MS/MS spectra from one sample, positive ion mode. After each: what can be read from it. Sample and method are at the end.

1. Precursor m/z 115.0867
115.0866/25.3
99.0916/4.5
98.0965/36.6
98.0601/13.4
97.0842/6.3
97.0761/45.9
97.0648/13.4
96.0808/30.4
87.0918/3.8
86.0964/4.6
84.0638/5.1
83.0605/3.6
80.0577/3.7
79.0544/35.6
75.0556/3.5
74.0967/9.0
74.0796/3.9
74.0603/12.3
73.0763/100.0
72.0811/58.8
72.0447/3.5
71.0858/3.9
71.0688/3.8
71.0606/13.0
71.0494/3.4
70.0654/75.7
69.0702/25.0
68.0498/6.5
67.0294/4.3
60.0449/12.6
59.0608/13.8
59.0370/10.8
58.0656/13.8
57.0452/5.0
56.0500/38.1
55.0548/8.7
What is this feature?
C5H11N2O+; most likely C5H10N2O as [M+H]+. No structure assigned. It comes off at 441 s.
Assigned peaks: 115.0866 C5H11N2O+ (precursor) | 98.0601 C5H8NO+ loss of NH3 | 97.0761 C5H9N2+ loss of H2O | 74.0603 C3H8NO+ loss of C2H3N | 73.0763 C3H9N2+ loss of C2H2O | 72.0811 C4H10N+ loss of HNCO | 71.0606 C3H7N2+ loss of C2H4O | 70.0654 C4H8N+ loss of CH3NO | 68.0498 C4H6N+ loss of CH5NO | 67.0294 C3H3N2+ loss of C2H8O | 60.0449 C2H6NO+ loss of C3H5N | 59.0608 C2H7N2+ loss of C3H4O | 58.0656 C3H8N+ loss of C2H3NO | 57.0452 C2H5N2+ loss of C3H6O | 56.0500 C3H6N+ loss of C2H5NO | 55.0548 C4H7+ loss of CH4N2O

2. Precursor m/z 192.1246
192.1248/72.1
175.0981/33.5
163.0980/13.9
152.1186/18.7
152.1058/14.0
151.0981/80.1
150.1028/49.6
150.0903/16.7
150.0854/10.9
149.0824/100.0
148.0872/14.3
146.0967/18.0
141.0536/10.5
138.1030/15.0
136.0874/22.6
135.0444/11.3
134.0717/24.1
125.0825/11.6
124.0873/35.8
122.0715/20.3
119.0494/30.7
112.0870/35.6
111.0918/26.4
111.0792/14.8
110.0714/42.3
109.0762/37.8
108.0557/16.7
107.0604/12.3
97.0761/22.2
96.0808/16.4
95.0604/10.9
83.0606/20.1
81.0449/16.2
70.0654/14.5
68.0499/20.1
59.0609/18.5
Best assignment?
Ion formula probably C9H14N5+. It comes off at 441 s.
Assigned peaks: 192.1248 C9H14N5+ (precursor) | 175.0981 C9H11N4+ loss of NH3 | 163.0980 C8H11N4+ loss of CH3N | 152.1186 C8H14N3+ loss of CN2 | 151.0981 C7H11N4+ loss of C2H3N | 150.1028 C8H12N3+ loss of CH2N2 | 150.0903 C7H10N4+• | 149.0824 C7H9N4+ loss of C2H5N | 148.0872 C8H10N3+ loss of CH4N2 | 138.1030 C7H12N3+ loss of C2H2N2 | 136.0874 C7H10N3+ loss of C2H4N2 | 134.0717 C7H8N3+ loss of C2H6N2 | 125.0825 C5H9N4+ loss of C4H5N | 124.0873 C6H10N3+ loss of C3H4N2 | 122.0715 C6H8N3+ loss of C3H6N2 | 112.0870 C5H10N3+ loss of C4H4N2 | 111.0918 C6H11N2+ loss of C3H3N3 | 110.0714 C5H8N3+ loss of C4H6N2 | 109.0762 C6H9N2+ loss of C3H5N3 | 108.0557 C5H6N3+ loss of C4H8N2 | 107.0604 C6H7N2+ loss of C3H7N3 | 97.0761 C5H9N2+ loss of C4H5N3 | 96.0808 C6H10N+ loss of C3H4N4 | 95.0604 C5H7N2+ loss of C4H7N3 | 83.0606 C4H7N2+ | 81.0449 C4H5N2+ | 70.0654 C4H8N+ | 68.0499 C4H6N+ | 59.0609 C2H7N2+

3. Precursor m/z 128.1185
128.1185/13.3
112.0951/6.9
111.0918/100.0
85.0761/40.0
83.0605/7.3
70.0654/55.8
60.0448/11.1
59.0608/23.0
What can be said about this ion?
Ion formula C6H14N3+; adduct and structure open. It comes off at 435 s.
Ranked candidates for C6H13N3 [M+H]+: 2-(2-methyl-4,5-dihydroimidazol-1-yl)ethanamine, CC1=NCCN1CCN 10% | something else 90%
Assigned peaks: 128.1185 C6H14N3+ (precursor) | 111.0918 C6H11N2+ loss of NH3 | 85.0761 C4H9N2+ loss of C2H5N | 83.0605 C4H7N2+ loss of C2H7N | 70.0654 C4H8N+ loss of C2H6N2 | 59.0608 C2H7N2+ loss of C4H7N

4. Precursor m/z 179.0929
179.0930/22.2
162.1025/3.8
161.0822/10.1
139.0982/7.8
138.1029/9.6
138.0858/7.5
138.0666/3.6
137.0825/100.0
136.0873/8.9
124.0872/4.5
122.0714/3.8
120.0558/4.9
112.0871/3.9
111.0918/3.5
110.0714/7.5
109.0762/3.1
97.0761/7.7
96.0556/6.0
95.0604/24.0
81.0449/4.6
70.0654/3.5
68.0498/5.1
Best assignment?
Ion formula C8H11N4O+; adduct and structure open. It comes off at 451 s.
Assigned peaks: 179.0930 C8H11N4O+ (precursor) | 161.0822 C8H9N4+ loss of H2O | 137.0825 C6H9N4+ loss of C2H2O | 136.0873 C7H10N3+ loss of HNCO | 124.0872 C6H10N3+ loss of C2HNO | 120.0558 C6H6N3+ loss of C2H5NO | 110.0714 C5H8N3+ loss of C3H3NO | 97.0761 C5H9N2+ loss of C3H2N2O | 96.0556 C4H6N3+ loss of C4H5NO | 95.0604 C5H7N2+ loss of C3H4N2O | 81.0449 C4H5N2+ loss of C4H6N2O | 68.0498 C4H6N+

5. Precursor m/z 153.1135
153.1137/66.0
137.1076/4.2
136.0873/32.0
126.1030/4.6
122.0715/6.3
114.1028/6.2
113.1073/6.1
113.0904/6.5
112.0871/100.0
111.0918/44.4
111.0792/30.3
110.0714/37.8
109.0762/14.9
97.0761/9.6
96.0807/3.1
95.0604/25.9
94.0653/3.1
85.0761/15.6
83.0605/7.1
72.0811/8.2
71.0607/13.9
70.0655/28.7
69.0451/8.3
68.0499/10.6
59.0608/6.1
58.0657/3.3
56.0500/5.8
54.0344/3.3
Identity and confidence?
Ion formula C7H13N4+; adduct and structure open. It comes off at 447 s.
Assigned peaks: 153.1137 C7H13N4+ (precursor) | 136.0873 C7H10N3+ loss of NH3 | 126.1030 C6H12N3+ loss of HCN | 122.0715 C6H8N3+ loss of CH5N | 114.1028 C5H12N3+ loss of C2HN | 113.1073 C6H13N2+ loss of CN2 | 112.0871 C5H10N3+ loss of C2H3N | 111.0918 C6H11N2+ loss of CH2N2 | 110.0714 C5H8N3+ loss of C2H5N | 109.0762 C6H9N2+ loss of CH4N2 | 97.0761 C5H9N2+ loss of C2H4N2 | 95.0604 C5H7N2+ loss of C2H6N2 | 85.0761 C4H9N2+ loss of C3H4N2 | 83.0605 C4H7N2+ loss of C3H6N2 | 72.0811 C4H10N+ loss of C3H3N3 | 71.0607 C3H7N2+ loss of C4H6N2 | 70.0655 C4H8N+ loss of C3H5N3 | 69.0451 C3H5N2+ loss of C4H8N2 | 68.0499 C4H6N+ loss of C3H7N3 | 59.0608 C2H7N2+ loss of C5H6N2 | 56.0500 C3H6N+ loss of C4H7N3

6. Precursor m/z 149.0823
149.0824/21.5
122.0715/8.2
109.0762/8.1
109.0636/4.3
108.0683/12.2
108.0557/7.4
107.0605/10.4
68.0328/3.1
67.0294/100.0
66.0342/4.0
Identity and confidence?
Ion formula C7H9N4+; adduct and structure open. It comes off at 443 s.
Assigned peaks: 149.0824 C7H9N4+ (precursor) | 122.0715 C6H8N3+ loss of HCN | 109.0762 C6H9N2+ loss of CN2 | 108.0683 C6H8N2+• | 108.0557 C5H6N3+ loss of C2H3N | 107.0605 C6H7N2+ loss of CH2N2 | 67.0294 C3H3N2+ loss of C4H6N2

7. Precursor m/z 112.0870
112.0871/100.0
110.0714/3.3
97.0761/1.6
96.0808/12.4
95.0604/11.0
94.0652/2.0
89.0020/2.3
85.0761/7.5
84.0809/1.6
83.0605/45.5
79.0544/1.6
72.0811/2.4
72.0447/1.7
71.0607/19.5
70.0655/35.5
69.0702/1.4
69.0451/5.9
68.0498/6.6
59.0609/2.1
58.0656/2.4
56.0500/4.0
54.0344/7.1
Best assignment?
Ion formula C5H10N3+; adduct and structure open. It comes off at 440 s.
Assigned peaks: 112.0871 C5H10N3+ (precursor) | 95.0604 C5H7N2+ loss of NH3 | 85.0761 C4H9N2+ loss of HCN | 83.0605 C4H7N2+ loss of CH3N | 72.0811 C4H10N+ loss of CN2 | 71.0607 C3H7N2+ loss of C2H3N | 70.0655 C4H8N+ loss of CH2N2 | 69.0451 C3H5N2+ loss of C2H5N | 68.0498 C4H6N+ loss of CH4N2 | 59.0609 C2H7N2+ loss of C3H3N | 58.0656 C3H8N+ loss of C2H2N2 | 56.0500 C3H6N+ loss of C2H4N2 | 54.0344 C3H4N+ loss of C2H6N2

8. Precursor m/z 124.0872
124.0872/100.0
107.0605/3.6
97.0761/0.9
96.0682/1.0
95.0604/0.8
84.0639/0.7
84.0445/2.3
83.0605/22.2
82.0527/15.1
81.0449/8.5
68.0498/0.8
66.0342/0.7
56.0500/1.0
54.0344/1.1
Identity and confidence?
Ion formula C6H10N3+; adduct and structure open. It comes off at 451 s.
Assigned peaks: 124.0872 C6H10N3+ (precursor) | 107.0605 C6H7N2+ loss of NH3 | 83.0605 C4H7N2+ loss of C2H3N | 81.0449 C4H5N2+ loss of C2H5N | 56.0500 C3H6N+ loss of C3H4N2 | 54.0344 C3H4N+ loss of C3H6N2

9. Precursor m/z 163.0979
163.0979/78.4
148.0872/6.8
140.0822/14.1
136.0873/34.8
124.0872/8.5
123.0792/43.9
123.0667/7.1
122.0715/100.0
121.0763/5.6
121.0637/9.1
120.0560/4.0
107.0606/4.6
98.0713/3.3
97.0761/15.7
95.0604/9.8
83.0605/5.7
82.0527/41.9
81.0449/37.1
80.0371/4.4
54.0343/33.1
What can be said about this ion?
Ion formula C8H11N4+; adduct and structure open. It comes off at 440 s.
Assigned peaks: 163.0979 C8H11N4+ (precursor) | 136.0873 C7H10N3+ loss of HCN | 124.0872 C6H10N3+ loss of C2HN | 123.0792 C6H9N3+• | 123.0667 C5H7N4+ loss of C3H4 | 122.0715 C6H8N3+ loss of C2H3N | 121.0763 C7H9N2+ loss of CH2N2 | 120.0560 C6H6N3+ loss of C2H5N | 107.0606 C6H7N2+ loss of C2H4N2 | 97.0761 C5H9N2+ loss of C3H2N2 | 95.0604 C5H7N2+ loss of C3H4N2 | 83.0605 C4H7N2+ loss of C4H4N2 | 81.0449 C4H5N2+ loss of C4H6N2 | 54.0343 C3H4N+

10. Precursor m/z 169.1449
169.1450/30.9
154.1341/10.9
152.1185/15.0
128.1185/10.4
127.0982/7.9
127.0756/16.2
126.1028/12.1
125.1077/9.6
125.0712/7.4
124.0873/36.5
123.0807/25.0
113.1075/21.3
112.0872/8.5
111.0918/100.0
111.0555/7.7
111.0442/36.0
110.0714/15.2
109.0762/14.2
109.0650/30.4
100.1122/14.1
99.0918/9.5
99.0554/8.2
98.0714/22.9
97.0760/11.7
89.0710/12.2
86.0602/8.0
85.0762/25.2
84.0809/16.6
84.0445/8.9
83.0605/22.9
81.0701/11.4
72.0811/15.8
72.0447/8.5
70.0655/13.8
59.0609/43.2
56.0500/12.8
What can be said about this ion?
C8H17N4+; most likely C8H16N4 as [M+H]+. No structure assigned. It comes off at 427 s.
Assigned peaks: 169.1450 C8H17N4+ (precursor) | 152.1185 C8H14N3+ loss of NH3 | 128.1185 C6H14N3+ loss of C2H3N | 127.0982 C5H11N4+ loss of C3H6 | 126.1028 C6H12N3+ loss of C2H5N | 125.1077 C7H13N2+ loss of CH4N2 | 124.0873 C6H10N3+ loss of C2H7N | 113.1075 C6H13N2+ loss of C2H4N2 | 112.0872 C5H10N3+ loss of C3H7N | 111.0918 C6H11N2+ loss of C2H6N2 | 110.0714 C5H8N3+ loss of C3H9N | 109.0762 C6H9N2+ loss of C2H8N2 | 100.1122 C6H14N+ loss of C2H3N3 | 99.0918 C5H11N2+ loss of C3H6N2 | 98.0714 C4H8N3+ loss of C4H9N | 97.0760 C5H9N2+ loss of C3H8N2 | 85.0762 C4H9N2+ loss of C4H8N2 | 84.0809 C5H10N+ loss of C3H7N3 | 83.0605 C4H7N2+ loss of C4H10N2 | 81.0701 C6H9+ loss of C2H8N4 | 72.0811 C4H10N+ loss of C4H7N3 | 70.0655 C4H8N+ loss of C4H9N3 | 59.0609 C2H7N2+ | 56.0500 C3H6N+

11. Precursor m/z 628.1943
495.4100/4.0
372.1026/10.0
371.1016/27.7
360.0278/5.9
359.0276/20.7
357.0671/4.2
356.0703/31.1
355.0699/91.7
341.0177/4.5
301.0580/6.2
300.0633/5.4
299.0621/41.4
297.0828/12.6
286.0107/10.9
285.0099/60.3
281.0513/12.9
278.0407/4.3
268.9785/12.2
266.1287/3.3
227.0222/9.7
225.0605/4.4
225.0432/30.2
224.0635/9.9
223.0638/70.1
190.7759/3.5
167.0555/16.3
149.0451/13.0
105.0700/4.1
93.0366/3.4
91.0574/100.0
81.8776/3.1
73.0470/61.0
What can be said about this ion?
No annotation. It comes off at 440 s.

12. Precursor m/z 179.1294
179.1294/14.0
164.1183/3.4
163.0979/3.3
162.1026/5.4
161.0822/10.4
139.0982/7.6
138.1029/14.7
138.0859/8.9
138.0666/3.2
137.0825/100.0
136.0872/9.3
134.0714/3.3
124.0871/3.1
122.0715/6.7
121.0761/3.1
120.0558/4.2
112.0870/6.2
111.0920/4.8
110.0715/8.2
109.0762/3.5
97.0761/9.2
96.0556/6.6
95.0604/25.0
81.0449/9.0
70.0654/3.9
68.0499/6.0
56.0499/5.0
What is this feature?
Ion formula C9H15N4+; adduct and structure open. It comes off at 464 s.
Assigned peaks: 179.1294 C9H15N4+ (precursor) | 162.1026 C9H12N3+ loss of NH3 | 139.0982 C6H11N4+ loss of C3H4 | 138.1029 C7H12N3+ loss of C2H3N | 137.0825 C6H9N4+ loss of C3H6 | 136.0872 C7H10N3+ loss of C2H5N | 122.0715 C6H8N3+ loss of C3H7N | 120.0558 C6H6N3+ loss of C3H9N | 112.0870 C5H10N3+ loss of C4H5N | 111.0920 C6H11N2+ loss of C3H4N2 | 110.0715 C5H8N3+ loss of C4H7N | 97.0761 C5H9N2+ loss of C4H6N2 | 96.0556 C4H6N3+ loss of C5H9N | 95.0604 C5H7N2+ loss of C4H8N2 | 81.0449 C4H5N2+ loss of C5H10N2 | 68.0499 C4H6N+ | 56.0499 C3H6N+

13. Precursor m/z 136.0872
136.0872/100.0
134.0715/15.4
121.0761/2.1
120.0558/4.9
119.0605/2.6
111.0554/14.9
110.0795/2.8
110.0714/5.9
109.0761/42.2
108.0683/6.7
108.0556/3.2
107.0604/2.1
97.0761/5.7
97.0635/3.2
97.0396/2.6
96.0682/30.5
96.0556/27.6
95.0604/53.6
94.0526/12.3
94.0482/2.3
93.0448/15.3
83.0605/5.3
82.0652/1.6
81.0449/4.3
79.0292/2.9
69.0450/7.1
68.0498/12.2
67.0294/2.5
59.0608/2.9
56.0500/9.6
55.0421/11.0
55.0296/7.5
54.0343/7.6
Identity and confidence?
Ion formula C7H10N3+; adduct and structure open. It comes off at 456 s.
Assigned peaks: 136.0872 C7H10N3+ (precursor) | 120.0558 C6H6N3+ loss of CH4 | 119.0605 C7H7N2+ loss of NH3 | 110.0714 C5H8N3+ loss of C2H2 | 109.0761 C6H9N2+ loss of HCN | 108.0683 C6H8N2+• | 108.0556 C5H6N3+ loss of C2H4 | 97.0761 C5H9N2+ loss of C2HN | 96.0556 C4H6N3+ loss of C3H4 | 95.0604 C5H7N2+ loss of C2H3N | 94.0526 C5H6N2+• | 93.0448 C5H5N2+ loss of C2H5N | 83.0605 C4H7N2+ loss of C3H3N | 81.0449 C4H5N2+ loss of C3H5N | 79.0292 C4H3N2+ loss of C3H7N | 69.0450 C3H5N2+ loss of C4H5N | 68.0498 C4H6N+ loss of C3H4N2 | 67.0294 C3H3N2+ loss of C4H7N | 59.0608 C2H7N2+ loss of C5H3N | 56.0500 C3H6N+ loss of C4H4N2 | 55.0296 C2H3N2+ loss of C5H7N | 54.0343 C3H4N+ loss of C4H6N2

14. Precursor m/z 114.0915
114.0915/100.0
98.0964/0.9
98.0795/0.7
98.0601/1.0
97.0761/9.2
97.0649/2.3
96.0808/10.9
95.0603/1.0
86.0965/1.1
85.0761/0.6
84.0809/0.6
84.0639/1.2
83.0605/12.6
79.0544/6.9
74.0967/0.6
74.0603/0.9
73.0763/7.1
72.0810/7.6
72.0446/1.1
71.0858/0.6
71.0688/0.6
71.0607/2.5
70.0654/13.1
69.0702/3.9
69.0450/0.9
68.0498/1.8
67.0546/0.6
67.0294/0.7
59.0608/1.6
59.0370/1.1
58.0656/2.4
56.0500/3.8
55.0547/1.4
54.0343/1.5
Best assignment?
Ion formula C6H12NO+; adduct and structure open. It comes off at 451 s.
Assigned peaks: 114.0915 C6H12NO+ (precursor) | 98.0601 C5H8NO+ loss of CH4 | 97.0649 C6H9O+ loss of NH3 | 96.0808 C6H10N+ loss of H2O | 86.0965 C5H12N+ loss of CO | 84.0809 C5H10N+ loss of CH2O | 79.0544 C6H7+ loss of H2O + NH3 | 74.0603 C3H8NO+ loss of C3H4 | 72.0810 C4H10N+ loss of C2H2O | 72.0446 C3H6NO+ loss of C3H6 | 71.0858 C5H11+ loss of HNCO | 70.0654 C4H8N+ loss of C2H4O | 69.0702 C5H9+ loss of CH3NO | 68.0498 C4H6N+ loss of C2H6O | 67.0546 C5H7+ loss of CH5NO | 58.0656 C3H8N+ loss of C3H4O | 56.0500 C3H6N+ loss of C3H6O | 55.0547 C4H7+ loss of C2H5NO | 54.0343 C3H4N+ loss of C3H8O

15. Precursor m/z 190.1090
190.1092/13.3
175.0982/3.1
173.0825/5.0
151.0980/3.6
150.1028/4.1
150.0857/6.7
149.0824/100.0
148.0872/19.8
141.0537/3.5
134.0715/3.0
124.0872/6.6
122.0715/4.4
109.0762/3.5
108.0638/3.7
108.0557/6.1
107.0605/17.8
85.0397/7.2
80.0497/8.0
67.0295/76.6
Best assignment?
Ion formula C9H12N5+; adduct and structure open. It comes off at 463 s.
Assigned peaks: 190.1092 C9H12N5+ (precursor) | 173.0825 C9H9N4+ loss of NH3 | 150.1028 C8H12N3+ loss of CN2 | 149.0824 C7H9N4+ loss of C2H3N | 148.0872 C8H10N3+ loss of CH2N2 | 124.0872 C6H10N3+ loss of C3H2N2 | 122.0715 C6H8N3+ loss of C3H4N2 | 108.0557 C5H6N3+ loss of C4H6N2 | 107.0605 C6H7N2+ loss of C3H5N3 | 80.0497 C5H6N+ | 67.0295 C3H3N2+

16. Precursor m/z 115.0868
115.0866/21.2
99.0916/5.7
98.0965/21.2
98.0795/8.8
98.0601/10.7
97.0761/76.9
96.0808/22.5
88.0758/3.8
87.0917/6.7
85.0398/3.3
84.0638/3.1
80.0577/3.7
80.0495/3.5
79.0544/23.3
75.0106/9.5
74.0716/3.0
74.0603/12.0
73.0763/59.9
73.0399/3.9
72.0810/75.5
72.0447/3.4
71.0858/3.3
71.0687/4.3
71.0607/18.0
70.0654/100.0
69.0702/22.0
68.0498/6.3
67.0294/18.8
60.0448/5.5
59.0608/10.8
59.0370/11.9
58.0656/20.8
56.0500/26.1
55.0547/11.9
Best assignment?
C5H11N2O+; most likely C5H10N2O as [M+H]+. No structure assigned. It comes off at 464 s.
Assigned peaks: 115.0866 C5H11N2O+ (precursor) | 98.0601 C5H8NO+ loss of NH3 | 97.0761 C5H9N2+ loss of H2O | 87.0917 C4H11N2+ loss of CO | 74.0603 C3H8NO+ loss of C2H3N | 73.0763 C3H9N2+ loss of C2H2O | 72.0810 C4H10N+ loss of HNCO | 71.0607 C3H7N2+ loss of C2H4O | 70.0654 C4H8N+ loss of CH3NO | 68.0498 C4H6N+ loss of CH5NO | 67.0294 C3H3N2+ loss of C2H8O | 60.0448 C2H6NO+ loss of C3H5N | 59.0608 C2H7N2+ loss of C3H4O | 58.0656 C3H8N+ loss of C2H3NO | 56.0500 C3H6N+ loss of C2H5NO | 55.0547 C4H7+ loss of CH4N2O

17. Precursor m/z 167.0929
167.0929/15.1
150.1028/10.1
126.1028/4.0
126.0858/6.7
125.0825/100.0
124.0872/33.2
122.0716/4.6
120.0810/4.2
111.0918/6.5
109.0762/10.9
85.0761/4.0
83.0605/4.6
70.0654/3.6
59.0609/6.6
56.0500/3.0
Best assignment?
C7H11N4O+; most likely C7H10N4O as [M+H]+. No structure assigned. Likely class: Organonitrogen compounds. It comes off at 438 s.
Ranked candidates for C7H10N4O [M+H]+: CC(=O)Nc1nc(C)nc(C)n1 (in silico) 6% | CC(=O)Nc1nnc(C)c(C)n1 (in silico) 5% | N-[6-(methylamino)pyrimidin-4-yl]acetamide, CNc1cc(NC(C)=O)ncn1 4% | something else 85%
Assigned peaks: 167.0929 C7H11N4O+ (precursor) | 125.0825 C5H9N4+ loss of C2H2O | 124.0872 C6H10N3+ loss of HNCO | 122.0716 C6H8N3+ loss of CH3NO | 111.0918 C6H11N2+ loss of CN2O | 109.0762 C6H9N2+ loss of CH2N2O | 85.0761 C4H9N2+ loss of C3H2N2O | 83.0605 C4H7N2+ loss of C3H4N2O | 59.0609 C2H7N2+

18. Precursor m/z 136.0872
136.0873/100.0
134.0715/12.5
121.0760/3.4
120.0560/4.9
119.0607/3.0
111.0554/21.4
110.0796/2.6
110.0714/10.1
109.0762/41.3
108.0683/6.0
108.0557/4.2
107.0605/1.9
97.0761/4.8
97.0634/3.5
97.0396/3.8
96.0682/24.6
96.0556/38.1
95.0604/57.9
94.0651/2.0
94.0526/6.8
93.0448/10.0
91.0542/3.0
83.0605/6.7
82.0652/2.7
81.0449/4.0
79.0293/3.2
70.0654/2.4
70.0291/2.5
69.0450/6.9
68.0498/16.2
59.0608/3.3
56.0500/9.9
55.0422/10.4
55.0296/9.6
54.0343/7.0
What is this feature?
Ion formula C7H10N3+; adduct and structure open. It comes off at 435 s.
Assigned peaks: 136.0873 C7H10N3+ (precursor) | 120.0560 C6H6N3+ loss of CH4 | 119.0607 C7H7N2+ loss of NH3 | 110.0714 C5H8N3+ loss of C2H2 | 109.0762 C6H9N2+ loss of HCN | 108.0683 C6H8N2+• | 108.0557 C5H6N3+ loss of C2H4 | 97.0761 C5H9N2+ loss of C2HN | 96.0556 C4H6N3+ loss of C3H4 | 95.0604 C5H7N2+ loss of C2H3N | 94.0526 C5H6N2+• | 93.0448 C5H5N2+ loss of C2H5N | 83.0605 C4H7N2+ loss of C3H3N | 82.0652 C5H8N+ loss of C2H2N2 | 81.0449 C4H5N2+ loss of C3H5N | 79.0293 C4H3N2+ loss of C3H7N | 70.0654 C4H8N+ loss of C3H2N2 | 69.0450 C3H5N2+ loss of C4H5N | 68.0498 C4H6N+ loss of C3H4N2 | 59.0608 C2H7N2+ loss of C5H3N | 56.0500 C3H6N+ loss of C4H4N2 | 55.0296 C2H3N2+ loss of C5H7N | 54.0343 C3H4N+ loss of C4H6N2
